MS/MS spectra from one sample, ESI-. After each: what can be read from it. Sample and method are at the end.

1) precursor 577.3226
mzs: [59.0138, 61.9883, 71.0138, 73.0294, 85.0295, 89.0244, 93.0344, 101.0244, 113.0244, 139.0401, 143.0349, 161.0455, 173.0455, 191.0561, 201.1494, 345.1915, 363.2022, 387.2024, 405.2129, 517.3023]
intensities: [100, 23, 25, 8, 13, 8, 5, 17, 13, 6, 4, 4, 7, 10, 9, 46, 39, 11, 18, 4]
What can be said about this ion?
Ion formula C28H49O12-; adduct and structure open. Collision energy 27.5.
Peak formulas, by exact mass: 59.0138 C2H3O2-; 71.0138 C3H3O2-; 73.0294 C3H5O2-; 85.0295 C4H5O2-; 89.0244 C3H5O3-; 93.0344 C6H5O-; 101.0244 C4H5O3-; 113.0244 C5H5O3-; 139.0401 C7H7O3-; 143.0349 C6H7O4-; 161.0455 C6H9O5-; 173.0455 C7H9O5-; 191.0561 C7H11O6-; 201.1494 C11H21O3-; 345.1915 C17H29O7-; 363.2022 C17H31O8-; 387.2024 C19H31O8- (C9H18O4 lost); 405.2129 C19H33O9- (C9H16O3 lost); 517.3023 C26H45O10- (C2H4O2 lost)

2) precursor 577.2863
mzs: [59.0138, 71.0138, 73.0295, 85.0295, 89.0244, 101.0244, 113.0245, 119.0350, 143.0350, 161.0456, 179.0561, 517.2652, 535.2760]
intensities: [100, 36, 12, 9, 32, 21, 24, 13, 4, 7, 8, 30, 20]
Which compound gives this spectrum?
Ion formula C27H45O13-; adduct and structure open. Likely class: Prenol lipids. Collision energy 27.5.
Peak formulas, by exact mass: 59.0138 C2H3O2-; 71.0138 C3H3O2-; 73.0295 C3H5O2-; 85.0295 C4H5O2-; 89.0244 C3H5O3-; 101.0244 C4H5O3-; 113.0245 C5H5O3-; 119.0350 C4H7O4-; 143.0350 C6H7O4-; 161.0456 C6H9O5-; 179.0561 C6H11O6-; 517.2652 C25H41O11- (C2H4O2 lost); 535.2760 C25H43O12- (C2H2O lost)

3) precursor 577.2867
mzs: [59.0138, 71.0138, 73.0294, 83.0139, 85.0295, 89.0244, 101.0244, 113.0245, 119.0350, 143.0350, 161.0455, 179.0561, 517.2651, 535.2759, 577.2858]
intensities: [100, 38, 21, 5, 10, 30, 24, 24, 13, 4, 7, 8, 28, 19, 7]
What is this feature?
Ion formula C27H45O13-; adduct and structure open. Likely class: Prenol lipids. Collision energy 27.5.
Peak formulas, by exact mass: 59.0138 C2H3O2-; 71.0138 C3H3O2-; 73.0294 C3H5O2-; 83.0139 C4H3O2-; 85.0295 C4H5O2-; 89.0244 C3H5O3-; 101.0244 C4H5O3-; 113.0245 C5H5O3-; 119.0350 C4H7O4-; 143.0350 C6H7O4-; 161.0455 C6H9O5-; 179.0561 C6H11O6-; 517.2651 C25H41O11- (C2H4O2 lost); 535.2759 C25H43O12- (C2H2O lost); 577.2858 C27H45O13- (precursor)

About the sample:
Species named by the depositors: Stemona japonica
Mass spectrometer: Q Exactive
Project: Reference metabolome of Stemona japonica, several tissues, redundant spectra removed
